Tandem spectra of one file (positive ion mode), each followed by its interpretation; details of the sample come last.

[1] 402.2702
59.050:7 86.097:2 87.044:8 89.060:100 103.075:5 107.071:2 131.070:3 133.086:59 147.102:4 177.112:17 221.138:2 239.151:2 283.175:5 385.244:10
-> Likely formula C17H36O9 ([M+NH4]+, ion C17H40NO9+). Confidence 0.97. Retention time: 161 s.
Ranked candidates for C17H36O9 [M+NH4]+: COCCOCCOCCOCCOCCOCCOCCOCCO 0.23; OCCOCCOCCOCCCOCCOCCOCCOCCO (in silico) 0.06; OCCOCCOCCCOCCOCCOCCOCCOCCO (in silico) 0.03; other 0.68
Fragment ions: 385.244 C17H37O9+ (loss of NH3); 283.175 C12H27O7+; 177.112 C8H17O4+; 133.086 C6H13O3+; 103.075 C5H11O2+; 89.060 C4H9O2+; 87.044 C4H7O2+; 59.050 C3H7O+

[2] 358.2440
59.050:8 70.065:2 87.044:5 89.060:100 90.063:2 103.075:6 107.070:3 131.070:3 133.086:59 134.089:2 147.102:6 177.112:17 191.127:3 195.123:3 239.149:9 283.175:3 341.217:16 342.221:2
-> Likely formula C15H32O8 ([M+NH4]+, ion C15H36NO8+). Confidence 1.00. Retention time: 150 s.
Ranked candidates for C15H32O8 [M+NH4]+: COCCOCCOCCOCCOCCOCCOCCO 0.30; OCCCOCCOCCOCCOCCOCCOCCO 0.19; CC(O)COCCOCCOCCOCCOCCOCCO 0.17; CC(CO)OCCOCCOCCOCCOCCOCCO (in silico) 0.03; other 0.31
Fragment ions: 341.217 C15H33O8+ (loss of NH3); 239.149 C10H23O6+; 177.112 C8H17O4+; 147.102 C7H15O3+; 133.086 C6H13O3+; 103.075 C5H11O2+; 89.060 C4H9O2+; 87.044 C4H7O2+; 59.050 C3H7O+

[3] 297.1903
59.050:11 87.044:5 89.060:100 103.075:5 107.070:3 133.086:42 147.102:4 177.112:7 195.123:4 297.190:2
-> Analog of Tetraethyleneglycol monobutyl ether (CCCCOCCOCCOCCOCCO); mass difference +46.0055, +CH2O2. Formula C13H28O7, [M+H]+. The formula is firmer than the structure. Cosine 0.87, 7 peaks. Retention time: 136 s.
Fragment ions: 297.190 precursor; 195.123 C8H19O5+; 177.112 C8H17O4+; 147.102 C7H15O3+; 133.086 C6H13O3+; 107.070 C4H11O3+; 103.075 C5H11O2+; 89.060 C4H9O2+; 87.044 C4H7O2+; 59.050 C3H7O+

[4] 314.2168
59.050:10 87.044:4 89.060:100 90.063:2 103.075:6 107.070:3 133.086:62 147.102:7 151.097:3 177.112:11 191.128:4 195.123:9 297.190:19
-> Likely formula C13H28O7 ([M+NH4]+, ion C13H32NO7+). Confidence 1.00. Retention time: 135 s.
Ranked candidates for C13H28O7 [M+NH4]+: hexaethylene glycol monomethyl ether, COCCOCCOCCOCCOCCOCCO 0.30; OCCCOCCOCCOCCOCCOCCO 0.25; CC(O)COCCOCCOCCOCCOCCO 0.07; other 0.38
Fragment ions: 297.190 C13H29O7+ (loss of NH3); 195.123 C8H19O5+; 147.102 C7H15O3+; 133.086 C6H13O3+; 103.075 C5H11O2+; 89.060 C4H9O2+; 87.044 C4H7O2+; 59.050 C3H7O+

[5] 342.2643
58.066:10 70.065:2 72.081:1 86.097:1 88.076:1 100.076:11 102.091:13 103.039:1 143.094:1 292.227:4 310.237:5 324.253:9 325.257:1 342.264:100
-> Tentative composition C19H36NO4+. Confidence 0.80. Retention time: 154 s.
Fragment ions: 342.264 precursor; 324.253 C19H34NO3+ (loss of H2O); 310.237 C18H32NO3+ (loss of CH4O); 292.227 C18H30NO2+ (loss of CH6O2); 103.039 C4H7O3+; 102.091 C5H12NO+; 100.076 C5H10NO+; 88.076 C4H10NO+; 86.097 C5H12N+; 72.081 C4H10N+; 70.065 C4H8N+; 58.066 C3H8N+

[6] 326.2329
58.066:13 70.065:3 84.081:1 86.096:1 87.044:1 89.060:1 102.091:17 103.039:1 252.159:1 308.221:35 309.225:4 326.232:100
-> Tentative composition C18H32NO4+. Confidence 0.90. Retention time: 142 s.
Fragment ions: 326.232 precursor; 308.221 C18H30NO3+ (loss of H2O); 103.039 C4H7O3+; 102.091 C5H12NO+; 70.065 C4H8N+; 58.066 C3H8N+

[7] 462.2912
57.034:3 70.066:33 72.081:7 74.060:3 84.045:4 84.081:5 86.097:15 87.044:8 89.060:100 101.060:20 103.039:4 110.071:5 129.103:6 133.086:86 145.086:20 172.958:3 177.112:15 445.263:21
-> The ion is C19H44NO11+. Confidence 0.99. Retention time: 150 s.
Fragment ions: 445.263 C19H41O11+ (loss of NH3); 177.112 C8H17O4+; 145.086 C7H13O3+; 133.086 C6H13O3+; 101.060 C5H9O2+; 89.060 C4H9O2+; 87.044 C4H7O2+

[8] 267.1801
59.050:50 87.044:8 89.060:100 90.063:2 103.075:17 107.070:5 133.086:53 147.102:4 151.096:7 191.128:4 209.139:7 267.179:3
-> The ion is C12H27O6+. Confidence 1.00. Retention time: 137 s.
Fragment ions: 267.179 precursor; 209.139 C9H21O5+ (loss of C3H6O); 151.096 C6H15O4+; 147.102 C7H15O3+; 133.086 C6H13O3+; 107.070 C4H11O3+; 103.075 C5H11O2+; 89.060 C4H9O2+; 87.044 C4H7O2+; 59.050 C3H7O+

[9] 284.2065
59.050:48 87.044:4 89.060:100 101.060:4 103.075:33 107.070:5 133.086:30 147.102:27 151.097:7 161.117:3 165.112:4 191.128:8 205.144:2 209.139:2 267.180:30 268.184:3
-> Likely formula C12H26O6 ([M+NH4]+, ion C12H30NO6+). Class: Organooxygen compounds. Confidence 1.00. Retention time: 141 s.
Ranked candidates for C12H26O6 [M+NH4]+: CC(CO)OCC(C)OCCOCCOCCO (in silico) 0.05; CC(O)COC(C)COCCOCCOCCO (in silico) 0.05; COCCOCCOCCOCCOC(C)CO 0.03; other 0.87
Fragment ions: 267.180 C12H27O6+ (loss of NH3); 191.128 C9H19O4+ (loss of C3H11NO2); 151.097 C6H15O4+; 147.102 C7H15O3+; 133.086 C6H13O3+; 107.070 C4H11O3+; 103.075 C5H11O2+; 89.060 C4H9O2+; 87.044 C4H7O2+; 59.050 C3H7O+

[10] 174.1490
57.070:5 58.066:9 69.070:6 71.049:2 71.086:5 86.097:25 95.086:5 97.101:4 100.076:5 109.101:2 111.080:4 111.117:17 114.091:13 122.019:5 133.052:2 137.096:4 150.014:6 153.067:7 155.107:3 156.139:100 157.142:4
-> Likely formula C9H19NO2 ([M+H]+, ion C9H20NO2+). Confidence 0.84. Retention time: 139 s.
Fragment ions: 156.139 C9H18NO+ (loss of H2O); 114.091 C6H12NO+ (loss of C3H8O); 111.117 C8H15+ (loss of CH5NO2); 111.080 C7H11O+ (loss of C2H9NO); 100.076 C5H10NO+ (loss of C4H10O); 95.086 C7H11+ (loss of C2H9NO2); 86.097 C5H12N+ (loss of C4H8O2); 71.086 C5H11+; 69.070 C5H9+; 58.066 C3H8N+; 57.070 C4H9+

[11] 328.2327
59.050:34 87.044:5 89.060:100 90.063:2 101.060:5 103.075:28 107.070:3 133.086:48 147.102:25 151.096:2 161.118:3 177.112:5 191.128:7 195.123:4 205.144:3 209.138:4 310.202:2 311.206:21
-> Likely formula C14H30O7 ([M+NH4]+, ion C14H34NO7+). Confidence 0.98. Retention time: 156 s.
Ranked candidates for C14H30O7 [M+NH4]+: OCCCOCCOCCOCCOCCOCCCO 0.10; OCCCOCCCOCCOCCOCCOCCO (in silico) 0.05; CC(O)COC(C)COCCOCCOCCOCCO (in silico) 0.04; other 0.81
Fragment ions: 311.206 C14H31O7+ (loss of NH3); 195.123 C8H19O5+; 177.112 C8H17O4+; 147.102 C7H15O3+; 133.086 C6H13O3+; 103.075 C5H11O2+; 101.060 C5H9O2+; 89.060 C4H9O2+; 87.044 C4H7O2+; 59.050 C3H7O+

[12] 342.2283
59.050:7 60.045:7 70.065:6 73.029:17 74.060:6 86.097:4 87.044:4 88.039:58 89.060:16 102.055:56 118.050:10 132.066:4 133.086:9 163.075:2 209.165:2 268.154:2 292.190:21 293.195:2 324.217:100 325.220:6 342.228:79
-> Level 4: C18H31NO5 | [M+H]+. Retention time: 162 s.
Fragment ions: 342.228 precursor; 324.217 C18H30NO4+ (loss of H2O); 292.190 C17H26NO3+ (loss of CH6O2); 118.050 C4H8NO3+; 102.055 C4H8NO2+; 88.039 C3H6NO2+; 86.097 C5H12N+; 74.060 C3H8NO+; 73.029 C3H5O2+; 70.065 C4H8N+; 60.045 C2H6NO+; 59.050 C3H7O+

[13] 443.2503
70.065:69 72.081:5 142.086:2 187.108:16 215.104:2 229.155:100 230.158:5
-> Likely formula C20H34N4O7 ([M+H]+, ion C20H35N4O7+). Confidence 1.00. Retention time: 154 s.
Ranked candidates for C20H34N4O7 [M+H]+: CC(C)CC(NC(=O)C1CCCN1C(=O)C(NC(=O)C(N)CC(=O)O)C(C)C)C(=O)O (in silico) 0.07; CCC(C)C(NC(=O)C1CCCN1C(=O)C(NC(=O)C(N)CC(=O)O)C(C)C)C(=O)O (in silico) 0.04; other 0.89
Fragment ions: 229.155 C11H21N2O3+; 187.108 C8H15N2O3+; 72.081 C4H10N+; 70.065 C4H8N+

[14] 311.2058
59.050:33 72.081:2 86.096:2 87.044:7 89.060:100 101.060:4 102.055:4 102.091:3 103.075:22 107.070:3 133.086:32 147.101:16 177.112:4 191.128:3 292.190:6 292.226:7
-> Likely formula C14H30O7 ([M+H]+, ion C14H31O7+). Confidence 0.99. Retention time: 157 s.
Ranked candidates for C14H30O7 [M+H]+: CC(O)COC(C)COCCOCCOCCOCCO (in silico) 0.08; CC(CO)OCC(C)OCCOCCOCCOCCO (in silico) 0.07; CC(O)COCCOCCOCCOCCOCC(C)O (in silico) 0.03; other 0.82
Fragment ions: 147.101 C7H15O3+; 133.086 C6H13O3+; 103.075 C5H11O2+; 101.060 C5H9O2+; 89.060 C4H9O2+; 87.044 C4H7O2+; 59.050 C3H7O+

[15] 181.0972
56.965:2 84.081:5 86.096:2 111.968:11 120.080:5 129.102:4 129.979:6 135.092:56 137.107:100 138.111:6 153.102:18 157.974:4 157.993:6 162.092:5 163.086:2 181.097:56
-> The ion is C9H13N2O2+. Confidence 1.00. Retention time: 143 s.
Fragment ions: 181.097 precursor; 153.102 C8H13N2O+ (loss of CO); 137.107 C8H13N2+ (loss of CO2); 135.092 C8H11N2+ (loss of CH2O2); 120.080 C8H10N+ (loss of CH3NO2); 84.081 C5H10N+ (loss of C4H3NO2)

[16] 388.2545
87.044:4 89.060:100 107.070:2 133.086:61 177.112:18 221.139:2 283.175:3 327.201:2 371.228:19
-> [M+NH4]+ of C16H34O9: Octaethylene glycol, OCCOCCOCCOCCOCCOCCOCCOCCO. Class: Organooxygen compounds. Confidence 0.90. Retention time: 146 s.
Ranked candidates for C16H34O9 [M+NH4]+: Octaethylene glycol, OCCOCCOCCOCCOCCOCCOCCOCCO 0.90; other 0.10
Fragment ions: 371.228 C16H35O9+ (loss of NH3); 177.112 C8H17O4+ (*CCOCCOCCOCCO); 133.086 C6H13O3+ (*CCOCCOCCO); 89.060 C4H9O2+ (*CCOCCO)

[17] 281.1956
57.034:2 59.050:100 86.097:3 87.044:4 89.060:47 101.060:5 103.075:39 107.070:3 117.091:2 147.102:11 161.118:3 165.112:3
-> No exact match. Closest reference: 2,5,8,11,14-Pentaoxahexadecan-16-ol, COCCOCCOCCOCCOCCO ([M+H]+ 253.1646), shifted by +28.0313 (+C2H4). Likely C13H28O6, observed as [M+H]+. The formula is firmer than the structure. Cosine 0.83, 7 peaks. Retention time: 161 s.
Fragment ions: 161.118 C8H17O3+; 147.102 C7H15O3+; 117.091 C6H13O2+; 103.075 C5H11O2+; 89.060 C4H9O2+; 87.044 C4H7O2+; 59.050 C3H7O+

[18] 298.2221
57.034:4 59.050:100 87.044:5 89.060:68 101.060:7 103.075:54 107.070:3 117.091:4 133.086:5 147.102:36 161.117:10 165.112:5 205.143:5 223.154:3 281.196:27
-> Likely formula C13H28O6 ([M+NH4]+, ion C13H32NO6+). Confidence 1.00. Retention time: 161 s.
Ranked candidates for C13H28O6 [M+NH4]+: COCCOCCCOCCOCCOCCOC (in silico) 0.09; OCCCOCCCOCCCOCCOCCO (in silico) 0.03; other 0.88
Fragment ions: 281.196 C13H29O6+ (loss of NH3); 205.143 C10H21O4+ (loss of C3H11NO2); 165.112 C7H17O4+; 161.117 C8H17O3+; 147.102 C7H15O3+; 133.086 C6H13O3+; 103.075 C5H11O2+; 101.060 C5H9O2+; 89.060 C4H9O2+; 87.044 C4H7O2+; 59.050 C3H7O+

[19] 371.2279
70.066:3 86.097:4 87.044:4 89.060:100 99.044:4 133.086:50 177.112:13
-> [M+H]+ of C16H34O9: Octaethylene glycol, OCCOCCOCCOCCOCCOCCOCCOCCO. Confidence 0.91. Retention time: 146 s.
Ranked candidates for C16H34O9 [M+H]+: Octaethylene glycol, OCCOCCOCCOCCOCCOCCOCCOCCO 0.91; other 0.09
Fragment ions: 177.112 C8H17O4+ (*CCOCCOCCOCCO); 133.086 C6H13O3+ (*CCOCCOCCO); 89.060 C4H9O2+ (*CCOCCO)

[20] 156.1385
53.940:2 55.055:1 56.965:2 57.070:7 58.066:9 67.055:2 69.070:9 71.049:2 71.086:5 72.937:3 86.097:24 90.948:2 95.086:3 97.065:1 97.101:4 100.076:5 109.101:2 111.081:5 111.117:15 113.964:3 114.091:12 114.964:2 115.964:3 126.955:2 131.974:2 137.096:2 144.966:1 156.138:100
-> The ion is C9H18NO+. Confidence 0.95. Retention time: 139 s.
Fragment ions: 156.138 precursor; 114.091 C6H12NO+ (loss of C3H6); 111.117 C8H15+ (loss of CH3NO); 111.081 C7H11O+ (loss of C2H7N); 109.101 C8H13+ (loss of CH5NO); 100.076 C5H10NO+ (loss of C4H8); 97.101 C7H13+ (loss of C2H5NO); 97.065 C6H9O+ (loss of C3H9N); 95.086 C7H11+ (loss of C2H7NO); 86.097 C5H12N+ (loss of C4H6O); 71.086 C5H11+ (loss of C4H7NO); 71.049 C4H7O+ (loss of C5H11N); 69.070 C5H9+ (loss of C4H9NO); 67.055 C5H7+ (loss of C4H11NO); 58.066 C3H8N+ (loss of C6H10O); 57.070 C4H9+ (loss of C5H9NO)

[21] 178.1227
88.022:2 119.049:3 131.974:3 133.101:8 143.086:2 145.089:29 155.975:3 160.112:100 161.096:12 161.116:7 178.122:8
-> Likely formula C11H15NO ([M+H]+, ion C11H16NO+). Class: Organooxygen compounds. Confidence 0.99. Retention time: 158 s.
Fragment ions: 178.122 precursor; 161.096 C11H13O+ (loss of NH3); 160.112 C11H14N+ (loss of H2O); 145.089 C10H11N+•; 133.101 C10H13+ (loss of CH3NO)

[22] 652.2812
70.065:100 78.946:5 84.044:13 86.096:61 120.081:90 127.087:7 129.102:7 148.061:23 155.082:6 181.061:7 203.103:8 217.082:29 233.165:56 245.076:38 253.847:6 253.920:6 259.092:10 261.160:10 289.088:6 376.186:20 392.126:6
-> Likely formula C29H41N5O12 ([M+H]+, ion C29H42N5O12+). Confidence 0.98. Retention time: 137 s.
Ranked candidates for C29H41N5O12 [M+H]+: CCC(C)C(NC(=O)C(N)Cc1ccccc1)C(=O)NC(CC(=O)O)C(=O)NC(CCC(=O)O)C(=O)NC(CCC(=O)O)C(=O)O (in silico) 0.15; CC(C)CC(NC(=O)C(N)Cc1ccccc1)C(=O)NC(CC(=O)O)C(=O)NC(CCC(=O)O)C(=O)NC(CCC(=O)O)C(=O)O (in silico) 0.06; other 0.79
Fragment ions: 392.126 C9H22N5O12+; 376.186 C19H26N3O5+; 289.088 C7H17N2O10+; 261.160 C15H21N2O2+; 259.092 C10H15N2O6+; 245.076 C9H13N2O6+; 233.165 C14H21N2O+; 217.082 C8H13N2O5+; 203.103 C8H15N2O4+; 181.061 C8H9N2O3+; 155.082 C7H11N2O2+; 148.061 C5H10NO4+; 129.102 C6H13N2O+; 127.087 C6H11N2O+; 120.081 C8H10N+; 86.096 C5H12N+; 84.044 C4H6NO+; 70.065 C4H8N+

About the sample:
Source: Homo sapiens
MS platform: Q Exactive
Preparation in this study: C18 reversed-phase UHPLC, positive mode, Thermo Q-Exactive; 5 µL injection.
Time: 10:00
Method: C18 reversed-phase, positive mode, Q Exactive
Title: SEED - - part 1 Jan 2018
MassIVE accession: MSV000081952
